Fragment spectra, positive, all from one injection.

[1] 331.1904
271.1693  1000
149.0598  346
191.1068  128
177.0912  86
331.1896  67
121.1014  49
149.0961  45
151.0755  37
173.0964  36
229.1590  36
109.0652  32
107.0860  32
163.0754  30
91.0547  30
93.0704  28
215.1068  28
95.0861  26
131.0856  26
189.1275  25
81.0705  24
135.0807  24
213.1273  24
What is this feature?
The ion is C20H27O4+. (p = 1.00). It comes off at 10.4 min.

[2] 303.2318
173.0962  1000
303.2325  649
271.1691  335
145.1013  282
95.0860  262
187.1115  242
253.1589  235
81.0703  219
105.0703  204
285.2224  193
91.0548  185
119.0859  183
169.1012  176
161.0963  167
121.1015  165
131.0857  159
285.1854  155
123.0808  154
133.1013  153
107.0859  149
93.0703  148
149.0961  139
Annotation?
The ion is C20H31O2+. (p = 1.00). It comes off at 10.4 min.

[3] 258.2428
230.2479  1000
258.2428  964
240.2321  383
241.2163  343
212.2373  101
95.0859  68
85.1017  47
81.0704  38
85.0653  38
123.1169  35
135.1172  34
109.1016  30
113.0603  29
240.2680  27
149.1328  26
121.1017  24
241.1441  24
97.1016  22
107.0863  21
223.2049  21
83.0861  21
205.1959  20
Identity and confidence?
The ion is C15H32NO2+. (p = 1.00). It comes off at 10.4 min.

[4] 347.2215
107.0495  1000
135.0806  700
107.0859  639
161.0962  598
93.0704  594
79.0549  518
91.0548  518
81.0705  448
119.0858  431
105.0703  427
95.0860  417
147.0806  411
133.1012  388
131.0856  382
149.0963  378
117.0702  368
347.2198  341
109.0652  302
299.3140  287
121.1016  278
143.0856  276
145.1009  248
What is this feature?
C21H31O4+; most likely C21H30O4 as [M+H]+. No structure assigned. (p = 0.89). It comes off at 10.4 min.

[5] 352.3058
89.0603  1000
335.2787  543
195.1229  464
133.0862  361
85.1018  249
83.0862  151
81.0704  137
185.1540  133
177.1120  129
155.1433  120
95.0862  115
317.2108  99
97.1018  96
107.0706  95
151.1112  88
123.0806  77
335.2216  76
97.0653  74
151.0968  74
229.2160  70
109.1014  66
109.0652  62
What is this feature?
C18H42NO5+; most likely C18H38O5 as [M+NH4]+. No structure assigned. Class: Organooxygen compounds. (p = 0.94). It comes off at 10.4 min.
Chance of each structure for C18H38O5 [M+NH4]+: 2-[2-[2-(2-decoxyethoxy)ethoxy]ethoxy]ethanol, CCCCCCCCCCOCCOCCOCCOCCO (0.37) | 2-[2-[2-[2-(8-methylnonoxy)ethoxy]ethoxy]ethoxy]ethanol, CC(C)CCCCCCCOCCOCCOCCOCCO (0.05) | none of these (0.58)

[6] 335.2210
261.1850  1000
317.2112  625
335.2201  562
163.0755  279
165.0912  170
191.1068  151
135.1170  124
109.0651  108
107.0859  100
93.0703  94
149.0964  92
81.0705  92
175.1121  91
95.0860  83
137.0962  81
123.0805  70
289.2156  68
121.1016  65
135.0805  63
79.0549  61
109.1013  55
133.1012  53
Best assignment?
Not annotated. It comes off at 10.4 min.

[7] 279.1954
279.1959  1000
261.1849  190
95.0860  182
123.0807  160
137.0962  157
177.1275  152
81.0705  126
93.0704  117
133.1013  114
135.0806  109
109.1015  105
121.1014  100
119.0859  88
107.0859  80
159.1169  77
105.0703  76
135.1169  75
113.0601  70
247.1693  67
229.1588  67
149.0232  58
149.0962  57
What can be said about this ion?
The ion is C17H27O3+. (p = 0.99). It comes off at 10.4 min.

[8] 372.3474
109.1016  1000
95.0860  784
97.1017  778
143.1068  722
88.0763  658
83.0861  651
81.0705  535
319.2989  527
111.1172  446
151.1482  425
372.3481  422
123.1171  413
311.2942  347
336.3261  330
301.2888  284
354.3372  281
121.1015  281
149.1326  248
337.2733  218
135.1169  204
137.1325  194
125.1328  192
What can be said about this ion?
The ion is C22H46NO3+. (p = 0.99). It comes off at 10.4 min.

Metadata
Sample origin: Pseudo-nitzschia australis
MS platform: Q Exactive
Preparation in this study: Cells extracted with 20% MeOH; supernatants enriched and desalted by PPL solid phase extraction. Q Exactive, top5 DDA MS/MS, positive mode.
Study design: Non-targeted metabolomics of cell extracts from several Pseudo-nitzschia diatom species, compared with standards of domoic acid related compounds. The design compares species, with one extract per species.
Method: Q Exactive, positive mode, top5 DDA
Material: cell extract
Extract: 20% methanol
Title: Pseudonitzschia Cell Extracts 191228
Keywords: Pseudo-Nitzschia, Metabolomics, GNPS
Accession: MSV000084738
